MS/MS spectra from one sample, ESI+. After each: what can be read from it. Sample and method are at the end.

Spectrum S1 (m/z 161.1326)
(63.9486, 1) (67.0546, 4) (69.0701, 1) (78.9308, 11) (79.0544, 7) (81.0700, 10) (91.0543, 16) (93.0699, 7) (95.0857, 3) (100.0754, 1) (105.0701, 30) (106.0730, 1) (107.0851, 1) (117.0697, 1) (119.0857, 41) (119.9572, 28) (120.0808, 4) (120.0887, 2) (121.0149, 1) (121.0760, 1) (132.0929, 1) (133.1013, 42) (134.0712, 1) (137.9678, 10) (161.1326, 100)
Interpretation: Composition C12H17+; not identified further. RT = 7.8 min.
Annotated peaks: 67.0546: C5H7+ loss of C7H10 | 79.0544: C6H7+ loss of C6H10 | 81.0700: C6H9+ loss of C6H8 | 91.0543: C7H7+ loss of C5H10 | 93.0699: C7H9+ loss of C5H8 | 95.0857: C7H11+ loss of C5H6 | 105.0701: C8H9+ loss of C4H8 | 119.0857: C9H11+ loss of C3H6 | 133.1013: C10H13+ loss of C2H4 | 161.1326: C12H17+ precursor
Chance of each structure for C12H18O [M+H-H2O]+: CC1(C)C2CC=C(C3(O)CC3)C1C2 10% | 2-ethenyl-6-ethylidenebicyclo[2.2.2]octan-2-ol, C=CC1(O)CC2CCC1C(=CC)C2 8% | not listed 82%

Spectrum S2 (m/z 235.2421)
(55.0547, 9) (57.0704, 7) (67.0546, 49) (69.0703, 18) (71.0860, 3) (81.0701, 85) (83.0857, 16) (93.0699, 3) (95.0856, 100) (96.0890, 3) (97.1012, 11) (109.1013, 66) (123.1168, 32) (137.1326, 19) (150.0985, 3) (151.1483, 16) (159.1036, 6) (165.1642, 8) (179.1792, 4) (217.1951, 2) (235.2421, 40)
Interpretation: Composition C17H31+; not identified further. RT = 7.9 min.
Annotated peaks: 55.0547: C4H7+ | 57.0704: C4H9+ | 67.0546: C5H7+ | 69.0703: C5H9+ | 81.0701: C6H9+ | 83.0857: C6H11+ | 95.0856: C7H11+ | 97.1012: C7H13+ | 109.1013: C8H13+ | 123.1168: C9H15+ | 137.1326: C10H17+ loss of C7H14 | 151.1483: C11H19+ loss of C6H12 | 165.1642: C12H21+ loss of C5H10 | 179.1792: C13H23+ loss of C4H8 | 235.2421: C17H31+ precursor
Chance of each structure: heptadeca-8,10-dien-7-ol, CCCCCCC=CC=CC(O)CCCCCC as [M+H-H2O]+ 14% | heptadeca-9,11-dien-8-ol, CCCCCC=CC=CC(O)CCCCCCC as [M+H-H2O]+ 14% | heptadeca-7,9-dien-6-ol, CCCCCCCC=CC=CC(O)CCCCC as [M+H-H2O]+ 13% | 3Z,6Z,9Z-Heptadecatriene, CCC=CCC=CCC=CCCCCCCC as [M+H]+ 8% | not listed 51%

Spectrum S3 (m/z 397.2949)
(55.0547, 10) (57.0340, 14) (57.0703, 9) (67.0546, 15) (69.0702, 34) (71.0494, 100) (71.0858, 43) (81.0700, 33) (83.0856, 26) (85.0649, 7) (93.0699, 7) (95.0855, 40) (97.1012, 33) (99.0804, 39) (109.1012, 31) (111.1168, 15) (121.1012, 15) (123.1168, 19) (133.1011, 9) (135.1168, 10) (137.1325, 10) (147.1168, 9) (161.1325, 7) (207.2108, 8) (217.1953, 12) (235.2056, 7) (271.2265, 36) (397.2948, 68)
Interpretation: Composition C23H41O5+; not identified further. RT = 8.0 min.
Annotated peaks: 55.0547: C4H7+ | 57.0340: C3H5O+ | 57.0703: C4H9+ | 67.0546: C5H7+ | 69.0702: C5H9+ | 71.0494: C4H7O+ | 71.0858: C5H11+ | 81.0700: C6H9+ | 83.0856: C6H11+ | 85.0649: C5H9O+ | 93.0699: C7H9+ | 95.0855: C7H11+ | 97.1012: C7H13+ | 99.0804: C6H11O+ | 109.1012: C8H13+ | 111.1168: C8H15+ | 121.1012: C9H13+ | 123.1168: C9H15+ | 133.1011: C10H13+ | 135.1168: C10H15+ | 137.1325: C10H17+ | 147.1168: C11H15+ | 161.1325: C12H17+ | 207.2108: C15H27+ | 217.1953: C16H25+ | 235.2056: C16H27O+ | 271.2265: C16H31O3+ | 397.2948: C23H41O5+ precursor

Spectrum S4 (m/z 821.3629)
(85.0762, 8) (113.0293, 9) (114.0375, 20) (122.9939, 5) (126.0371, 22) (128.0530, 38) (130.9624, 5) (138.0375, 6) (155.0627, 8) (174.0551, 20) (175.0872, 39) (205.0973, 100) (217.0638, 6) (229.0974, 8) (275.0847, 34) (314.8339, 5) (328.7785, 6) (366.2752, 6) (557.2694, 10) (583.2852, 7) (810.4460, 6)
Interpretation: No annotation. RT = 8.0 min

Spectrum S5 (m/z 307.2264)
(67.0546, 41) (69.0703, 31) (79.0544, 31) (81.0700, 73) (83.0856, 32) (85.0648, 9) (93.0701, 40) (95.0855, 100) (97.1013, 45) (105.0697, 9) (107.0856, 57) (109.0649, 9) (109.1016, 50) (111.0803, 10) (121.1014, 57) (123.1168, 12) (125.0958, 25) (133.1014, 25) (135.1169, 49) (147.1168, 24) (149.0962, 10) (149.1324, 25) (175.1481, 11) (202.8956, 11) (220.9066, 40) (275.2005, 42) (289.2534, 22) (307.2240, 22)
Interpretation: Ion formula probably C19H31O3+. This ion alone may not settle the call. RT = 8.0 min.
Annotated peaks: 67.0546: C5H7+ | 69.0703: C5H9+ | 79.0544: C6H7+ | 81.0700: C6H9+ | 83.0856: C6H11+ | 85.0648: C5H9O+ | 93.0701: C7H9+ | 95.0855: C7H11+ | 97.1013: C7H13+ | 105.0697: C8H9+ | 107.0856: C8H11+ | 109.0649: C7H9O+ | 109.1016: C8H13+ | 111.0803: C7H11O+ | 121.1014: C9H13+ | 123.1168: C9H15+ | 125.0958: C8H13O+ | 133.1014: C10H13+ | 135.1169: C10H15+ | 147.1168: C11H15+ | 149.0962: C10H13O+ | 149.1324: C11H17+ | 175.1481: C13H19+ | 275.2005: C18H27O2+ loss of CH4O | 307.2240: C19H31O3+ precursor

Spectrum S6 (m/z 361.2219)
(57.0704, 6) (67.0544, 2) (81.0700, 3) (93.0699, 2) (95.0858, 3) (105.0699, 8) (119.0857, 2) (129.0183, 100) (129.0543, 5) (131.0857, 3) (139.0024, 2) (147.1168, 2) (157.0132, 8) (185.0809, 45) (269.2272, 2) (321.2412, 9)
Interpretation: [M+H]+ of C18H32O7: Tributyl citrate, CCCCOC(=O)CC(O)(CC(=O)OCCCC)C(=O)OCCCC, or an isomer much like it. RT = 8.0 min.
Annotated peaks: 57.0704: C4H9+ | 105.0699: C8H9+ | 129.0183: C5H5O4+ | 129.0543: C6H9O3+ | 157.0132: C6H5O5+ | 185.0809: C9H13O4+
Chance of each structure for C18H32O7 [M+H]+: Tributyl citrate, CCCCOC(=O)CC(O)(CC(=O)OCCCC)C(=O)OCCCC 28% | tris(2-methylpropyl) 2-hydroxypropane-1,2,3-tricarboxylate, CC(C)COC(=O)CC(O)(CC(=O)OCC(C)C)C(=O)OCC(C)C 4% | not listed 68%

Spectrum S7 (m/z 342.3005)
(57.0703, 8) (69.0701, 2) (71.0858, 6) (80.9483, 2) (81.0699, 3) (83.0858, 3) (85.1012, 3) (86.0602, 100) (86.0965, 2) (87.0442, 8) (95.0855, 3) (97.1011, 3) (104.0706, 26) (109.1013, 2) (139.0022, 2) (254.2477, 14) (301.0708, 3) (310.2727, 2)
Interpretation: [M+H]+ of GABA-C16:0 (C20H39NO3); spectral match. CCCCCCCCCCCCCCCC(=O)NCCCC(=O)O Alternative with the same formula: N-Stearoylglycine. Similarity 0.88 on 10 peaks. RT = 8.0 min.
Annotated peaks: 57.0703: C4H9+ | 69.0701: C5H9+ | 71.0858: C5H11+ | 81.0699: C6H9+ | 83.0858: C6H11+ | 85.1012: C6H13+ | 86.0602: C4H8NO+ | 87.0442: C4H7O2+ | 95.0855: C7H11+ | 97.1011: C7H13+ | 104.0706: C4H10NO2+ | 109.1013: C8H13+

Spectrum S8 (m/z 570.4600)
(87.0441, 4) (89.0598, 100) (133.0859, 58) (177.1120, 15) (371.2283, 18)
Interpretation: Ion C29H64NO9+, likely [M+NH4]+ of C29H60O9; structure open. RT = 8.1 min.
Annotated peaks: 87.0441: C4H7O2+ | 89.0598: C4H9O2+ | 133.0859: C6H13O3+ | 177.1120: C8H17O4+ | 371.2283: C16H35O9+
Chance of each structure for C29H60O9 [M+NH4]+: CCCCCCCCCCCC(C)OCCOCCOCCOCCOCCOCCOCCOCCO 26% | CCCCCCCCCCCCCOCCOCCOCCOCCOCCOCCOCCOCCO 14% | CCCCCCCCCCC(CC)OCCOCCOCCOCCOCCOCCOCCOCCO (in silico) 4% | CCCCCCC(CCCCCC)OCCOCCOCCOCCOCCOCCOCCOCCO (in silico) 3% | not listed 53%

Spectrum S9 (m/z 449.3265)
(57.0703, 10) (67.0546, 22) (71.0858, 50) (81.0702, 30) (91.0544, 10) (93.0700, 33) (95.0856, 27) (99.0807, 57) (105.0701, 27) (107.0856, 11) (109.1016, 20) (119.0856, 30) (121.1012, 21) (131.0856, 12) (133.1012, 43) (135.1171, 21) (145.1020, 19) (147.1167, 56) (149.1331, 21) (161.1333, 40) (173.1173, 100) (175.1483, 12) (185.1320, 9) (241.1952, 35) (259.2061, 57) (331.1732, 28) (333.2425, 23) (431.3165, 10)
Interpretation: Composition C27H45O5+; not identified further. RT = 8.1 min.
Annotated peaks: 57.0703: C4H9+ | 67.0546: C5H7+ | 71.0858: C5H11+ | 81.0702: C6H9+ | 91.0544: C7H7+ | 93.0700: C7H9+ | 95.0856: C7H11+ | 99.0807: C6H11O+ | 105.0701: C8H9+ | 107.0856: C8H11+ | 109.1016: C8H13+ | 119.0856: C9H11+ | 121.1012: C9H13+ | 131.0856: C10H11+ | 133.1012: C10H13+ | 135.1171: C10H15+ | 145.1020: C11H13+ | 147.1167: C11H15+ | 149.1331: C11H17+ | 161.1333: C12H17+ | 173.1173: C9H17O3+ | 175.1483: C13H19+ | 185.1320: C14H17+ | 241.1952: C18H25+ | 259.2061: C18H27O+ | 333.2425: C21H33O3+ | 431.3165: C27H43O4+ loss of H2O

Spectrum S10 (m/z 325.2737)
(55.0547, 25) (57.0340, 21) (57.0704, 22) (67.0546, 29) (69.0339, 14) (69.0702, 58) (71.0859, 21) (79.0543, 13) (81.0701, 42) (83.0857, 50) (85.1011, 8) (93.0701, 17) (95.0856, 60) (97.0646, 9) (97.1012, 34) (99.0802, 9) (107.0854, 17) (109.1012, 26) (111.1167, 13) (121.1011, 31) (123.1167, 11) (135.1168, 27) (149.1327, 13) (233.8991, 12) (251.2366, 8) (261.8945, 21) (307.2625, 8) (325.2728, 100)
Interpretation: Composition C20H37O3+; not identified further. RT = 8.1 min.
Annotated peaks: 55.0547: C4H7+ | 57.0340: C3H5O+ | 57.0704: C4H9+ | 67.0546: C5H7+ | 69.0339: C4H5O+ | 69.0702: C5H9+ | 71.0859: C5H11+ | 79.0543: C6H7+ | 81.0701: C6H9+ | 83.0857: C6H11+ | 85.1011: C6H13+ | 93.0701: C7H9+ | 95.0856: C7H11+ | 97.0646: C6H9O+ | 97.1012: C7H13+ | 99.0802: C6H11O+ | 107.0854: C8H11+ | 109.1012: C8H13+ | 111.1167: C8H15+ | 121.1011: C9H13+ | 123.1167: C9H15+ | 135.1168: C10H15+ | 149.1327: C11H17+ | 251.2366: C17H31O+ loss of C3H6O2 | 307.2625: C20H35O2+ loss of H2O | 325.2728: C20H37O3+ precursor

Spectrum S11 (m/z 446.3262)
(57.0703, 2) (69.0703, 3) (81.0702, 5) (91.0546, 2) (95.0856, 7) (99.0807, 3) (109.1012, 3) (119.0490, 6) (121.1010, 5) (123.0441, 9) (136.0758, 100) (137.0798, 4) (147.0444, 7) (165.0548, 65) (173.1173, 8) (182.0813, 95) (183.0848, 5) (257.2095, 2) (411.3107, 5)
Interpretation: Composition C27H44NO4+; not identified further. RT = 8.1 min.
Annotated peaks: 81.0702: C6H9+ | 95.0856: C7H11+ | 119.0490: C8H7O+ | 121.1010: C9H13+ | 123.0441: C7H7O2+ | 136.0758: C8H10NO+ | 147.0444: C9H7O2+ | 165.0548: C9H9O3+ | 173.1173: C9H17O3+ | 182.0813: C9H12NO3+

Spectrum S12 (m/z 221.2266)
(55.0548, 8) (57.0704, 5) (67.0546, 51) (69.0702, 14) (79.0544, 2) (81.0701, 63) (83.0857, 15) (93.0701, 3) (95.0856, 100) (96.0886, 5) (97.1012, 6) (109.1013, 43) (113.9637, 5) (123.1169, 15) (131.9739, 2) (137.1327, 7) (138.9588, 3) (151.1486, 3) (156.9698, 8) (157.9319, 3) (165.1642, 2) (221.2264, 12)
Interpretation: Composition C16H29+; not identified further. RT = 8.2 min.
Annotated peaks: 55.0548: C4H7+ | 57.0704: C4H9+ | 67.0546: C5H7+ | 69.0702: C5H9+ | 81.0701: C6H9+ | 83.0857: C6H11+ | 95.0856: C7H11+ | 97.1012: C7H13+ | 109.1013: C8H13+ | 123.1169: C9H15+ loss of C7H14 | 137.1327: C10H17+ loss of C6H12 | 221.2264: C16H29+ precursor

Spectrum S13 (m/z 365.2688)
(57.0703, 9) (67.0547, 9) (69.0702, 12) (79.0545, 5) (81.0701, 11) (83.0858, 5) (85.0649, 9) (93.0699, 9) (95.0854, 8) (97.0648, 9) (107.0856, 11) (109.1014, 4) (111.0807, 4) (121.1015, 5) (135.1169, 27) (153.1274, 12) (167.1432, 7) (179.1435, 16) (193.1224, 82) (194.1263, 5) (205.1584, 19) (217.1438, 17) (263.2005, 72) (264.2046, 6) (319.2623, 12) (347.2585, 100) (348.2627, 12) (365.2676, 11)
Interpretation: Composition C22H37O4+; not identified further. RT = 8.3 min.
Annotated peaks: 57.0703: C4H9+ | 67.0547: C5H7+ | 69.0702: C5H9+ | 79.0545: C6H7+ | 81.0701: C6H9+ | 83.0858: C6H11+ | 85.0649: C5H9O+ | 93.0699: C7H9+ | 95.0854: C7H11+ | 97.0648: C6H9O+ | 107.0856: C8H11+ | 109.1014: C8H13+ | 111.0807: C7H11O+ | 121.1015: C9H13+ | 135.1169: C10H15+ | 153.1274: C10H17O+ | 167.1432: C11H19O+ | 179.1435: C12H19O+ | 193.1224: C12H17O2+ | 205.1584: C14H21O+ | 217.1438: C11H21O4+ | 263.2005: C17H27O2+ | 319.2623: C21H35O2+ loss of CH2O2 | 347.2585: C22H35O3+ loss of H2O | 365.2676: C22H37O4+ precursor

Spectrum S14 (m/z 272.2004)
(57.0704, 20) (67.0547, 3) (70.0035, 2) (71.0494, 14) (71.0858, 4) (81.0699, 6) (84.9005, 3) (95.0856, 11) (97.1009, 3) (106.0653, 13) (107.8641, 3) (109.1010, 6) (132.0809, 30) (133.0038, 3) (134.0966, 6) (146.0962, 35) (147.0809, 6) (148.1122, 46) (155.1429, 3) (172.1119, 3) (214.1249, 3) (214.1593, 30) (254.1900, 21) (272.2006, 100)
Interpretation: Ion C18H26NO+, likely [M+H]+ of C18H25NO; structure open. RT = 8.3 min.
Annotated peaks: 57.0704: C4H9+ | 67.0547: C5H7+ | 71.0494: C4H7O+ | 71.0858: C5H11+ | 81.0699: C6H9+ | 95.0856: C7H11+ | 97.1009: C7H13+ | 106.0653: C7H8N+ | 109.1010: C8H13+ | 132.0809: C9H10N+ | 134.0966: C9H12N+ | 146.0962: C10H12N+ | 147.0809: C10H11O+ | 148.1122: C10H14N+ | 155.1429: C10H19O+ | 172.1119: C12H14N+ | 214.1593: C15H20N+ loss of C3H6O | 254.1900: C18H24N+ loss of H2O | 272.2006: C18H26NO+ precursor

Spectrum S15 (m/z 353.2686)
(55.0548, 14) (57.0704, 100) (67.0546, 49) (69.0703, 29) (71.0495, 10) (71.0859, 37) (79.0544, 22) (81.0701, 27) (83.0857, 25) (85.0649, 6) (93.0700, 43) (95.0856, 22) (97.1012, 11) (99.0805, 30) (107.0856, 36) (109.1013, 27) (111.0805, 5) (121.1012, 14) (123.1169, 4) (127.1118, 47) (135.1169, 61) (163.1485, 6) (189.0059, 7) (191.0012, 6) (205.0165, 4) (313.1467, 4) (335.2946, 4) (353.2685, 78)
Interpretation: Composition C21H37O4+; not identified further. RT = 8.3 min.
Annotated peaks: 55.0548: C4H7+ | 57.0704: C4H9+ | 67.0546: C5H7+ | 69.0703: C5H9+ | 71.0495: C4H7O+ | 71.0859: C5H11+ | 79.0544: C6H7+ | 81.0701: C6H9+ | 83.0857: C6H11+ | 85.0649: C5H9O+ | 93.0700: C7H9+ | 95.0856: C7H11+ | 97.1012: C7H13+ | 99.0805: C6H11O+ | 107.0856: C8H11+ | 109.1013: C8H13+ | 111.0805: C7H11O+ | 121.1012: C9H13+ | 127.1118: C8H15O+ | 135.1169: C10H15+ | 163.1485: C12H19+ | 353.2685: C21H37O4+ precursor

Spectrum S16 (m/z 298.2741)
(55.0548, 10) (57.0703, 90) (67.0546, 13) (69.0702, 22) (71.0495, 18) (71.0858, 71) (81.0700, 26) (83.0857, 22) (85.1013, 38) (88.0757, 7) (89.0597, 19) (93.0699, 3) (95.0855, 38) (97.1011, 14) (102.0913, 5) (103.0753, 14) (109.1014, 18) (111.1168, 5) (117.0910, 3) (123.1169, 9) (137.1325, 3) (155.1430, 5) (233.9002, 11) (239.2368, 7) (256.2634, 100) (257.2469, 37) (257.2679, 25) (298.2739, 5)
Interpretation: Composition C18H36NO2+; not identified further. RT = 8.4 min.
Annotated peaks: 55.0548: C4H7+ | 57.0703: C4H9+ | 67.0546: C5H7+ | 69.0702: C5H9+ | 71.0495: C4H7O+ | 71.0858: C5H11+ | 81.0700: C6H9+ | 83.0857: C6H11+ | 85.1013: C6H13+ | 88.0757: C4H10NO+ | 95.0855: C7H11+ | 97.1011: C7H13+ | 102.0913: C5H12NO+ | 103.0753: C5H11O2+ | 109.1014: C8H13+ | 111.1168: C8H15+ | 123.1169: C9H15+ | 155.1430: C10H19O+ | 239.2368: C16H31O+ loss of C2H5NO | 256.2634: C16H34NO+ loss of C2H2O | 257.2469: C16H33O2+ loss of C2H3N | 298.2739: C18H36NO2+ precursor

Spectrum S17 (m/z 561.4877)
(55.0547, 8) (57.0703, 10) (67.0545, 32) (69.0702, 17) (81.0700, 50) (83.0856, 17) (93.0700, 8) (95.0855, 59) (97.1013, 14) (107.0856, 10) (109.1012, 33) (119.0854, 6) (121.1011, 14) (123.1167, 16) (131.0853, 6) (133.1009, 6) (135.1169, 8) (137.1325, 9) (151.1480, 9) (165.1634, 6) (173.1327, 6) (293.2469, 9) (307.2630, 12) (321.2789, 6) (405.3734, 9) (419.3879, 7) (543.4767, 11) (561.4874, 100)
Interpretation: Composition C36H65O4+; not identified further. RT = 8.5 min.
Annotated peaks: 55.0547: C4H7+ | 57.0703: C4H9+ | 67.0545: C5H7+ | 69.0702: C5H9+ | 81.0700: C6H9+ | 83.0856: C6H11+ | 93.0700: C7H9+ | 95.0855: C7H11+ | 97.1013: C7H13+ | 107.0856: C8H11+ | 109.1012: C8H13+ | 119.0854: C9H11+ | 121.1011: C9H13+ | 123.1167: C9H15+ | 131.0853: C10H11+ | 133.1009: C10H13+ | 135.1169: C10H15+ | 137.1325: C10H17+ | 151.1480: C11H19+ | 165.1634: C12H21+ | 173.1327: C13H17+ | 293.2469: C19H33O2+ | 307.2630: C20H35O2+ | 321.2789: C21H37O2+ | 405.3734: C27H49O2+ | 419.3879: C28H51O2+ | 543.4767: C36H63O3+ loss of H2O | 561.4874: C36H65O4+ precursor

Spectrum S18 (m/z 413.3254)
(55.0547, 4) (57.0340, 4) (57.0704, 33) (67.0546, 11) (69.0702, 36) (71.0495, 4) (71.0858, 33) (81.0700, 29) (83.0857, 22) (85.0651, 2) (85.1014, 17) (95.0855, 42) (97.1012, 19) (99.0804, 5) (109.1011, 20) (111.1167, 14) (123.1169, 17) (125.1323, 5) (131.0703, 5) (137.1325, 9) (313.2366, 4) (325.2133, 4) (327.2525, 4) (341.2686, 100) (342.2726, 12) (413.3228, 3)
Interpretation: Composition C24H45O5+; not identified further. RT = 8.6 min.
Annotated peaks: 55.0547: C4H7+ | 57.0340: C3H5O+ | 57.0704: C4H9+ | 67.0546: C5H7+ | 69.0702: C5H9+ | 71.0858: C5H11+ | 81.0700: C6H9+ | 83.0857: C6H11+ | 85.1014: C6H13+ | 95.0855: C7H11+ | 97.1012: C7H13+ | 99.0804: C6H11O+ | 109.1011: C8H13+ | 111.1167: C8H15+ | 123.1169: C9H15+ | 125.1323: C9H17+ | 131.0703: C6H11O3+ | 137.1325: C10H17+ | 341.2686: C20H37O4+ loss of C4H8O | 413.3228: C24H45O5+ precursor

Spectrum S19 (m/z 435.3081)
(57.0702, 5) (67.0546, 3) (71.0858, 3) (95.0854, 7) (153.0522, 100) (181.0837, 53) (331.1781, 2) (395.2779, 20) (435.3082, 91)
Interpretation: Composition C24H44NaO5+; not identified further. This ion alone may not settle the call. RT = 8.6 min.
Annotated peaks: 57.0702: C4H9+ | 95.0854: C7H11+ | 153.0522: C6H10NaO3+ | 181.0837: C8H14NaO3+ | 435.3082: C24H44NaO5+ precursor

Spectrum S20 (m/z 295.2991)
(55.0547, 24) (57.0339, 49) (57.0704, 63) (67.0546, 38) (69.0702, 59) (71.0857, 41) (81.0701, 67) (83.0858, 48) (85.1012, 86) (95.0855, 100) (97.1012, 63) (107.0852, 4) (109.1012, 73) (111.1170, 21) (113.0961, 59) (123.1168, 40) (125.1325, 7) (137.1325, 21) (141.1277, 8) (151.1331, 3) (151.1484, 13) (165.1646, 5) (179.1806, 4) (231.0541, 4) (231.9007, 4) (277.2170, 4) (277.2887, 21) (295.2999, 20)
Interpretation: Composition C20H39O+; not identified further. RT = 8.7 min.
Annotated peaks: 55.0547: C4H7+ | 57.0339: C3H5O+ | 57.0704: C4H9+ | 67.0546: C5H7+ | 69.0702: C5H9+ | 71.0857: C5H11+ | 81.0701: C6H9+ | 83.0858: C6H11+ | 85.1012: C6H13+ | 95.0855: C7H11+ | 97.1012: C7H13+ | 109.1012: C8H13+ | 111.1170: C8H15+ | 113.0961: C7H13O+ | 123.1168: C9H15+ | 125.1325: C9H17+ | 137.1325: C10H17+ | 141.1277: C9H17O+ | 151.1484: C11H19+ | 165.1646: C12H21+ | 277.2887: C20H37+ loss of H2O | 295.2999: C20H39O+ precursor

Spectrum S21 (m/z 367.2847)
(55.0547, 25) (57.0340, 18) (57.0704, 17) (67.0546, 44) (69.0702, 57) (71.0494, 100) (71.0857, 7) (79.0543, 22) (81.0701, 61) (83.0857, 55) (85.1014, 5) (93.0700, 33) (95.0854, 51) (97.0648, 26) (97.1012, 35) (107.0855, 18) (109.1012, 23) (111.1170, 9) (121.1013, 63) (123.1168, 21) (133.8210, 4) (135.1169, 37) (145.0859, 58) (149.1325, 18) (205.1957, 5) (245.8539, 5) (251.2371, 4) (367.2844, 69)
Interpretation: Composition C22H39O4+; not identified further. RT = 8.7 min.
Annotated peaks: 55.0547: C4H7+ | 57.0340: C3H5O+ | 57.0704: C4H9+ | 67.0546: C5H7+ | 69.0702: C5H9+ | 71.0494: C4H7O+ | 71.0857: C5H11+ | 79.0543: C6H7+ | 81.0701: C6H9+ | 83.0857: C6H11+ | 85.1014: C6H13+ | 93.0700: C7H9+ | 95.0854: C7H11+ | 97.0648: C6H9O+ | 97.1012: C7H13+ | 107.0855: C8H11+ | 109.1012: C8H13+ | 111.1170: C8H15+ | 121.1013: C9H13+ | 123.1168: C9H15+ | 135.1169: C10H15+ | 145.0859: C7H13O3+ | 149.1325: C11H17+ | 205.1957: C15H25+ | 251.2371: C17H31O+ | 367.2844: C22H39O4+ precursor

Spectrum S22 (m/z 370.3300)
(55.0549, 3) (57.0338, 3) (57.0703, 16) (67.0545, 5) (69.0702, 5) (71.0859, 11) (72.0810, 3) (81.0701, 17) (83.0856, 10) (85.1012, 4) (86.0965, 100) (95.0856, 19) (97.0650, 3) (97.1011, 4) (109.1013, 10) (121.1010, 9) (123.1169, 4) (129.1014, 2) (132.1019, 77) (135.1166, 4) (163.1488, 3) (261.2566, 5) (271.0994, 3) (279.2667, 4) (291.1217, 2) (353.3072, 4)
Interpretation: Ion C22H44NO3+, likely [M+H]+ of C22H43NO3; structure open. Likely class: Carboxylic acids and derivatives. RT = 8.7 min.
Annotated peaks: 57.0703: C4H9+ | 67.0545: C5H7+ | 69.0702: C5H9+ | 71.0859: C5H11+ | 81.0701: C6H9+ | 83.0856: C6H11+ | 85.1012: C6H13+ | 86.0965: C5H12N+ | 95.0856: C7H11+ | 97.1011: C7H13+ | 109.1013: C8H13+ | 121.1010: C9H13+ | 123.1169: C9H15+ | 132.1019: C6H14NO2+ | 261.2566: C19H33+
Chance of each structure for C22H43NO3 [M+H]+: Leu-C16:0, CCCCCCCCCCCCCCCC(=O)NC(CC(C)C)C(=O)O 30% | N-Palmitoyl isoleucine, CCCCCCCCCCCCCCCC(=O)NC(C(=O)O)C(C)CC 9% | not listed 61%

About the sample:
Source given for the study: food fermentation metagenome
Acquired on: Q Exactive
Preparation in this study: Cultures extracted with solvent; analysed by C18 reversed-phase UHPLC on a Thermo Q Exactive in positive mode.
Method: C18 RP-UHPLC positive, Q Exactive
Title: cheese cultures - Jan 2018
Accession: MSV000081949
